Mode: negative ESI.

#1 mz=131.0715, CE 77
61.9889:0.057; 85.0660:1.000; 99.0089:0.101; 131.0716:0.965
Composition C6H11O3-; not identified further. RT = 2.2 min.
Fragment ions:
  m/z 85.0660 C5H9O-
  m/z 131.0716 C6H11O3- (precursor)

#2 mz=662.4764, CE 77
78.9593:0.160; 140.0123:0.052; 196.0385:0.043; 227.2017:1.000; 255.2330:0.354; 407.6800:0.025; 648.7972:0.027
Fragments are those of a phosphatidylethanolamine. Mass fits PE 14:0_16:0, C35H70NO8P, as [M-H]-. RT = 2.2 min.
Fragment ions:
  m/z 78.9593 O3P-
  m/z 140.0123 C2H7NO4P-
  m/z 196.0385 C5H11NO5P-
  m/z 227.2017 C14H27O2-
  m/z 255.2330 C16H31O2-

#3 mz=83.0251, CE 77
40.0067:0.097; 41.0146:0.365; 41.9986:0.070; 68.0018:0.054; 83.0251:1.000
C3H3N2O-; most likely C3H4N2O as [M-H]-. No structure assigned. RT = 2.3 min.
Possible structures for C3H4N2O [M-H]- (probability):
  N-cyanoacetamide, CC(=O)NC#N 43%
  none of these 57%
Fragment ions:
  m/z 41.9986 CNO-
  m/z 68.0018 C2N2O-•
  m/z 83.0251 C3H3N2O- (precursor)

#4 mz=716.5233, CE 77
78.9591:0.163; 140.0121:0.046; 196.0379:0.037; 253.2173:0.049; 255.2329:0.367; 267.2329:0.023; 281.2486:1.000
phosphatidylethanolamine; PE 16:0_18:1; C39H76NO8P; [M-H]-. RT = 2.3 min.
Fragment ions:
  m/z 78.9591 O3P-
  m/z 140.0121 C2H7NO4P-
  m/z 253.2173 C16H29O2-
  m/z 255.2329 C16H31O2-
  m/z 281.2486 C18H33O2-

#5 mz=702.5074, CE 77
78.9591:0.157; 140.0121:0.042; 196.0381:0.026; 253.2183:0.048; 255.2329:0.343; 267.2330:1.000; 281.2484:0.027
Lipid: PE 16:0_17:1 (C38H74NO8P, [M-H]-). RT = 2.3 min.
Fragment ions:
  m/z 78.9591 O3P-
  m/z 140.0121 C2H7NO4P-
  m/z 253.2183 C16H29O2-
  m/z 255.2329 C16H31O2-
  m/z 267.2330 C17H31O2-

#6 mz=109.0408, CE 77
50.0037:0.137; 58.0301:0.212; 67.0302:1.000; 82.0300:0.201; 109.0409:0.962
C5H5N2O-; most likely C5H6N2O as [M-H]-. No structure assigned. RT = 2.3 min.
Possible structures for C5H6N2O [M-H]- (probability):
  N-[(Z)-2-cyanoethenyl]acetamide, CC(=O)NC=CC#N 36%
  N-(1-cyanoethenyl)acetamide, C=C(C#N)NC(C)=O 12%
  1-Acetylimidazole, CC(=O)n1ccnc1 4%
  none of these 48%
Fragment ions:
  m/z 50.0037 C3N-
  m/z 67.0302 C3H3N2-
  m/z 82.0300 C4H4NO-
  m/z 109.0409 C5H5N2O- (precursor)

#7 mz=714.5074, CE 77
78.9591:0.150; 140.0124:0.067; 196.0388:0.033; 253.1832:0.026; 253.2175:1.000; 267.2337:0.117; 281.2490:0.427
PE 16:1_18:1, C39H74NO8P, [M-H]-; phosphatidylethanolamine by its class-specific fragments. RT = 2.3 min.
Fragment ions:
  m/z 78.9591 O3P-
  m/z 140.0124 C2H7NO4P-
  m/z 253.2175 C16H29O2-
  m/z 267.2337 C17H31O2-
  m/z 281.2490 C18H33O2-

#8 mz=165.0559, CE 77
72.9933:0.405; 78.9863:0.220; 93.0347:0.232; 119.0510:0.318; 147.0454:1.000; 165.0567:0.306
Composition C9H9O3-; not identified further. Class: Phenylpropanoic acids. RT = 2.3 min.
Fragment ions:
  m/z 72.9933 C2HO3-
  m/z 93.0347 C6H5O-
  m/z 119.0510 C8H7O-
  m/z 147.0454 C9H7O2-
  m/z 165.0567 C9H9O3- (precursor)

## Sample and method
Sample origin: Escherichia coli
Instrument: Thermo Orbitrap Exploris 240
Run details: treatment: untreated growth control; strain: clinical isolate; time: 2 h; material: bacterial cell pellet; timepoint: 2h; sample source: E coli bacteria medium supernatant
Dataset: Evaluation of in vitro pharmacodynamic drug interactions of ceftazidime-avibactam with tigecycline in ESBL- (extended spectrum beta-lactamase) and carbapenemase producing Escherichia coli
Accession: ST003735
